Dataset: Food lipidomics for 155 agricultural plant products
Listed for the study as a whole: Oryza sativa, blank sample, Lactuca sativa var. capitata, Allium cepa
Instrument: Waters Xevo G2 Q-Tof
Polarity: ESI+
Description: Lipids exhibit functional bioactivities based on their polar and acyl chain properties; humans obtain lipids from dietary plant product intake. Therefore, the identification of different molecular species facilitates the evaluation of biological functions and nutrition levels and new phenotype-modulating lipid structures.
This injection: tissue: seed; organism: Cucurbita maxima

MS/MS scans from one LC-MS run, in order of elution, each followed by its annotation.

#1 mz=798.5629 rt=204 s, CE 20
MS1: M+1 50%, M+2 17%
strong (>30%): 184.0732 [C5H15NO4P+] 798.5551 [precursor]
medium (5-30%): 185.0778
Result: C44H81NO9P+; most likely C44H80NO9P as [M+H]+. No structure assigned.

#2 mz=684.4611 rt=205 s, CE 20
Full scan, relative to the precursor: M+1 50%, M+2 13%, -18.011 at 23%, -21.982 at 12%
strong (>30%): 109.1018 [C8H13+] 189.1637 [C14H21+] 201.1635 [C15H21+] 203.1813 405.3516 [C30H45+] 527.3886 [C37H51O2+] 528.3911
medium (5-30%): 107.0876 147.1178 [C11H15+] 161.1337 [C12H17+] 187.1465 215.1807 [C16H23+] 406.3561 423.3591 [C30H47O+]
Result: C44H62NO5+; most likely C44H58O5 as [M+NH4]+. No structure assigned.
Structure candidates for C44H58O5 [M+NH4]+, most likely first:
  3,29-Dibenzoyl Rarounitriol, CC1(COC(=O)c2ccccc2)CCC2(C)CCC3(C)C4=C(CCC3(C)C2C1)C1(C)CCC(OC(=O)c2ccccc2)C(C)(C)C1CC4O, p=44%
  something else, p=56%

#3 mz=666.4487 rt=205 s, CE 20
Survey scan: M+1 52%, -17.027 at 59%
strong (>30%): 405.3347 [C26H45O3+] 405.3536 [C30H45+] 527.3885 [C37H51O2+] 528.3883
medium (5-30%): 109.1030 121.1027 173.1328 [C13H17+] 175.1479 [C13H19+] 189.1651 [C14H21+] 203.1788 [C15H23+] 215.1818 295.2394 309.2578 [C23H33+] 406.3530
Result: C44H60NO4+; most likely C44H56O4 as [M+NH4]+. No structure assigned.
Structure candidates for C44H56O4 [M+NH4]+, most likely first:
  3,29-O-Dibenzoyloxykarounidiol, CC1(COC(=O)c2ccccc2)CCC2(C)CCC3(C)C4=CCC5C(C)(CCC(OC(=O)c6ccccc6)C5(C)C)C4=CCC3(C)C2C1, p=27%
  CC(C)=CCCC(COC(=O)c1ccccc1)C1CCC2(C)C3=CCC4C(C)(C)C(OC(=O)c5ccccc5)CCC45CC35CCC12C, p=13%
  something else, p=60%

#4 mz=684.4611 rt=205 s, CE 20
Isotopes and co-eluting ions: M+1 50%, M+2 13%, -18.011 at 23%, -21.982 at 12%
strong (>30%): 109.1021 [C8H13+] 189.1633 [C14H21+] 201.1642 [C15H21+] 203.1783 [C15H23+] 405.3490 [C30H45+] 527.3884 [C37H51O2+] 528.3900
medium (5-30%): 121.1012 [C9H13+] 161.1336 [C12H17+] 187.1459 215.1793 [C16H23+] 217.1951 [C16H25+] 406.3539 423.3606 [C30H47O+]
Result: C44H62NO5+; most likely C44H58O5 as [M+NH4]+. No structure assigned.
Structure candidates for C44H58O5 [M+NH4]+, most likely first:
  3,29-Dibenzoyl Rarounitriol, CC1(COC(=O)c2ccccc2)CCC2(C)CCC3(C)C4=C(CCC3(C)C2C1)C1(C)CCC(OC(=O)c2ccccc2)C(C)(C)C1CC4O, p=44%
  something else, p=56%

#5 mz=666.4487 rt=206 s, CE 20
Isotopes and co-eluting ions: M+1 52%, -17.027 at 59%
strong (>30%): 189.1649 [C14H21+] 203.1807 [C15H23+] 405.3491 [C30H45+] 527.3871 [C37H51O2+] 528.3913
medium (5-30%): 109.1022 [C8H13+] 121.1042 147.1171 [C11H15+] 201.1648 [C15H21+] 215.1818 295.2427 [C22H31+] 309.2529 406.3508 431.2935 [C30H39O2+]
Result: C44H60NO4+; most likely C44H56O4 as [M+NH4]+. No structure assigned.
Structure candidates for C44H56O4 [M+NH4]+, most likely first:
  3,29-O-Dibenzoyloxykarounidiol, CC1(COC(=O)c2ccccc2)CCC2(C)CCC3(C)C4=CCC5C(C)(CCC(OC(=O)c6ccccc6)C5(C)C)C4=CCC3(C)C2C1, p=27%
  CC(C)=CCCC(COC(=O)c1ccccc1)C1CCC2(C)C3=CCC4C(C)(C)C(OC(=O)c5ccccc5)CCC45CC35CCC12C, p=13%
  something else, p=60%

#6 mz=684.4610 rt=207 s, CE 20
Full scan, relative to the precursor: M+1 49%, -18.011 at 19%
strong (>30%): 109.1014 [C8H13+] 189.1636 [C14H21+] 201.1642 [C15H21+] 203.1801 [C15H23+] 405.3521 [C30H45+] 527.3875 [C37H51O2+] 528.3918
medium (5-30%): 161.1315 [C12H17+] 175.1484 [C13H19+] 187.1483 [C14H19+] 215.1798 [C16H23+] 217.1962 [C16H25+] 406.3528 423.3612 [C30H47O+]
Result: C44H62NO5+; most likely C44H58O5 as [M+NH4]+. No structure assigned.
Structure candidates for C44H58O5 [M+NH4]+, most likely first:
  3,29-Dibenzoyl Rarounitriol, CC1(COC(=O)c2ccccc2)CCC2(C)CCC3(C)C4=C(CCC3(C)C2C1)C1(C)CCC(OC(=O)c2ccccc2)C(C)(C)C1CC4O, p=44%
  something else, p=56%

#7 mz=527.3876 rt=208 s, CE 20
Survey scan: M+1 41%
strong (>30%): 107.0869 109.1005 [C8H13+] 119.0852 [C9H11+] 121.1009 [C9H13+] 133.1018 [C10H13+] 147.1167 [C11H15+] 159.1168 [C12H15+] 187.1477 [C14H19+] 189.1649 [C14H21+] 201.1638 [C15H21+] 203.1794 [C15H23+] 215.1783 [C16H23+] 405.3507 [C30H45+] 527.3900 [precursor]
Result: The ion is best explained as C37H51O2+. Co-elutes with 2, which gives this ion as a fragment: possibly formed in the source.

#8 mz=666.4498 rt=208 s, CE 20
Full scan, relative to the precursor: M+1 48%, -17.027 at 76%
strong (>30%): 405.3539 [C30H45+] 527.3881 [C37H51O2+]
medium (5-30%): 109.1034 133.0973 135.1138 189.1648 [C14H21+] 201.1610 203.1803 [C15H23+] 215.1834 295.2315 [C21H29N+•] 295.2438 [C22H31+] 405.3317 406.3561 528.3871 [C36H50NO2+]
Result: Composition C44H60NO4+; not identified further.

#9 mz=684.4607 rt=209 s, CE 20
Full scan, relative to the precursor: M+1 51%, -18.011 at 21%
strong (>30%): 109.1018 [C8H13+] 189.1645 [C14H21+] 201.1642 [C15H21+] 203.1782 [C15H23+] 405.3512 [C30H45+] 527.3862 [C37H51O2+] 528.3911
medium (5-30%): 119.0863 [C9H11+] 161.1329 [C12H17+] 175.1480 [C13H19+] 215.1798 [C16H23+] 217.1985 406.3542 423.3638 [C30H47O+]
Result: Composition C44H62NO5+; not identified further.

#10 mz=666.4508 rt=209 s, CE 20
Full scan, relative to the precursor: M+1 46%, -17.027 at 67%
strong (>30%): 203.1777 405.3543 [C30H45+] 406.3525 527.3851 [C37H51O2+]
medium (5-30%): 109.1016 [C8H13+] 119.0850 [C9H11+] 189.1671 201.1631 [C15H21+] 215.1790 [C16H23+] 217.2103 218.1853 255.2015 528.3705 528.3992 [C37H52O2+•]
Result: Composition C44H60NO4+; not identified further. This ion alone may not settle the call.

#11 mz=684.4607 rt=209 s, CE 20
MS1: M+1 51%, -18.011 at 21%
strong (>30%): 189.1643 [C14H21+] 203.1796 [C15H23+] 405.3487 [C30H45+] 527.3889 [C37H51O2+]
medium (5-30%): 109.1018 [C8H13+] 147.1164 [C11H15+] 161.1271 187.1440 201.1640 [C15H21+] 204.1823 217.1972 406.3552 [C22H48NO5+] 423.3667 528.3955 [C37H52O2+•]
Result: C44H62NO5+; most likely C44H58O5 as [M+NH4]+. No structure assigned.
Structure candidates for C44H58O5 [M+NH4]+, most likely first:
  3,29-Dibenzoyl Rarounitriol, CC1(COC(=O)c2ccccc2)CCC2(C)CCC3(C)C4=C(CCC3(C)C2C1)C1(C)CCC(OC(=O)c2ccccc2)C(C)(C)C1CC4O, p=44%
  something else, p=56%

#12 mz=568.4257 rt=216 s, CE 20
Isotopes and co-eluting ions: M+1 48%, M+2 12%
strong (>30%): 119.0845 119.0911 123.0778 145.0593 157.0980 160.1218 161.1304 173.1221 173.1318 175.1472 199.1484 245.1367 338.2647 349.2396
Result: Not annotated.

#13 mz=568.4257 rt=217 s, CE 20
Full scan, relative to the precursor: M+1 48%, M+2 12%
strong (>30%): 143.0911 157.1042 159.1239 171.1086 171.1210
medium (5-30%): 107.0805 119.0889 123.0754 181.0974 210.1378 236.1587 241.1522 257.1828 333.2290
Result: No confident match or formula.

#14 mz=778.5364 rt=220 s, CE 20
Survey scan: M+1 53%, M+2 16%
strong (>30%): 184.0752 [C12H10NO+]
medium (5-30%): 778.5262
Result: [M+H]+ of PC 36:6, C44H76NO8P (rule-based lipid annotation).

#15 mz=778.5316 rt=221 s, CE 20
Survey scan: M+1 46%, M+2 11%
strong (>30%): 184.0750 [C12H10NO+]
medium (5-30%): 778.5274
Result: [M+H]+ of PC 36:6, C44H76NO8P (rule-based lipid annotation).

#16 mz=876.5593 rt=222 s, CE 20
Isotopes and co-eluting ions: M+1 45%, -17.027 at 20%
strong (>30%): 599.4998 600.5038
medium (5-30%): 601.5162 [C39H69O4+] 601.6709
Result: Lipid: PI 36:4 (C45H79O13P, [M+NH4]+).

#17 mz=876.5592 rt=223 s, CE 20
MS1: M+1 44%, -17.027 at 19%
strong (>30%): 599.4829 599.5025 [C39H67O4+]
medium (5-30%): 109.1001 [C8H13+] 149.1064 600.4942 600.5264 601.4857
weak (<5%): 123.1208 263.2373 [C18H31O+] 599.4173 [C33H59O9+] 601.5391 [C36H73O6+]
Result: Composition C45H83NO13P+; not identified further. Likely class: Glycerophospholipids.

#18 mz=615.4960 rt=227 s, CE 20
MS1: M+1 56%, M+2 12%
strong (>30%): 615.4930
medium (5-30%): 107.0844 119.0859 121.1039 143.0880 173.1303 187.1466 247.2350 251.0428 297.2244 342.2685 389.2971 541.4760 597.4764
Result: No confident match or formula.

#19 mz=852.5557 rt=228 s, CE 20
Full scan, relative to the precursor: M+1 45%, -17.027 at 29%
strong (>30%): 575.5015 [C37H67O4+] 576.5059
medium (5-30%): 577.5107
Result: PI 34:2, C43H79O13P, [M+NH4]+; phosphatidylinositol by its class-specific fragments.

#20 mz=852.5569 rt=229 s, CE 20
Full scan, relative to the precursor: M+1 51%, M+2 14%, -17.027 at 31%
strong (>30%): 575.5023 [C37H67O4+] 576.5057
medium (5-30%): 577.5070
Result: PI 34:2, C43H79O13P, [M+NH4]+; phosphatidylinositol by its class-specific fragments. Only the total of carbons and double bonds is known.

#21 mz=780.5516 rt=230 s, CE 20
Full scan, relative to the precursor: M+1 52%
strong (>30%): 184.0731 [C5H15NO4P+]
medium (5-30%): 185.0773 780.5518 [precursor]
Result: C44H79NO8P+; most likely C44H78NO8P as [M+H]+. No structure assigned. Likely class: Glycerophospholipids.

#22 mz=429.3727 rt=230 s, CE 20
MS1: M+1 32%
strong (>30%): 165.0902 [C10H13O2+]
medium (5-30%): 109.1005 [C8H13+] 137.0980 149.0943 163.1112 [C11H15O+] 163.1183 166.0970 177.0901 [C11H13O2+] 191.1087 205.1216 [C13H17O2+] 429.3676 [precursor]
weak (<5%): 121.1046
Result: Composition C29H49O2+; not identified further.

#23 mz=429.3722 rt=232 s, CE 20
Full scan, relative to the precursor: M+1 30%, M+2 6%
strong (>30%): 165.0910 [C10H13O2+]
medium (5-30%): 135.0809 [C9H11O+] 137.0954 [C9H13O+] 149.0973 [C10H13O+] 163.1112 [C11H15O+] 166.0939 173.0993 177.0922 [C11H13O2+] 191.1074 [C12H15O2+] 191.1175 205.1093 205.1227 [C13H17O2+] 219.1395 [C14H19O2+] 429.3708 [precursor]
Result: Composition C29H49O2+; not identified further.

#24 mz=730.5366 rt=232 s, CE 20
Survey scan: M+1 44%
strong (>30%): 184.0742 [C5H15NO4P+]
medium (5-30%): 730.5347 [precursor]
weak (<5%): 185.0808 [C9H13O4+]
Result: [M+H]+ of PC 32:2, C40H76NO8P (rule-based lipid annotation).

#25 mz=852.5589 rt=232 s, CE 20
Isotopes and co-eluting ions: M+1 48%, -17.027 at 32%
strong (>30%): 575.5031 [C37H67O4+] 576.5057
medium (5-30%): 577.5146
Result: Level 3: PI 34:2 | C43H79O13P | [M+NH4]+.

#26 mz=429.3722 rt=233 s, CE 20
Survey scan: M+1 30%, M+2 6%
strong (>30%): 165.0904 [C10H13O2+]
medium (5-30%): 135.0781 137.0947 149.0959 [C10H13O+] 156.9072 163.1105 166.0951 177.0901 [C11H13O2+] 191.1051 205.1250 217.1189 429.3749 [precursor]
weak (<5%): 201.1331
Result: Composition C29H49O2+; not identified further.

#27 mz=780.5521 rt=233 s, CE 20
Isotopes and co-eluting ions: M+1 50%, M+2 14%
strong (>30%): 184.0736 [C5H15NO4P+]
medium (5-30%): 185.0724 780.5508 [precursor]
Result: C44H79NO8P+; most likely C44H78NO8P as [M+H]+. No structure assigned. Likely class: Glycerophospholipids.

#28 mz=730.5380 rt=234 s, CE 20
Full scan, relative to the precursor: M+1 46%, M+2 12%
strong (>30%): 184.0735 [C5H15NO4P+]
medium (5-30%): 185.0782 730.5374 [precursor]
Result: Composition C40H77NO8P+; not identified further. Likely class: Glycerophospholipids.

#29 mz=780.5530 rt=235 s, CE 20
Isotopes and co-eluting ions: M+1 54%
strong (>30%): 184.0736 [C5H15NO4P+]
medium (5-30%): 185.0786 780.5504 [precursor]
Result: Lipid: PC 36:5 (C44H78NO8P, [M+H]+).

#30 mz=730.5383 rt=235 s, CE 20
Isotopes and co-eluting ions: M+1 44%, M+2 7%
strong (>30%): 184.0739 [C5H15NO4P+]
medium (5-30%): 185.0769 730.5331 [precursor]
Result: Composition C40H77NO8P+; not identified further.

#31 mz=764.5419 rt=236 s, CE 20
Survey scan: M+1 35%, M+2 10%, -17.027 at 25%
strong (>30%): 575.5012 [C37H67O4+] 576.5067
medium (5-30%): 577.5085
Result: [M+NH4]+ of PG 34:2, C40H75O10P (rule-based lipid annotation). Sum composition; the individual chains are not resolved.

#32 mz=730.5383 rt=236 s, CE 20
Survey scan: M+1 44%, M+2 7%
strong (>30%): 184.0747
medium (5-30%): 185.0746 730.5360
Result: Lipid: PC 32:2 (C40H76NO8P, [M+H]+).

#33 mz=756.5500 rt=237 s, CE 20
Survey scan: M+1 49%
strong (>30%): 184.0734 [C5H15NO4P+]
medium (5-30%): 185.0745 756.5574 [precursor]
Result: C42H79NO8P+; most likely C42H78NO8P as [M+H]+. No structure assigned.
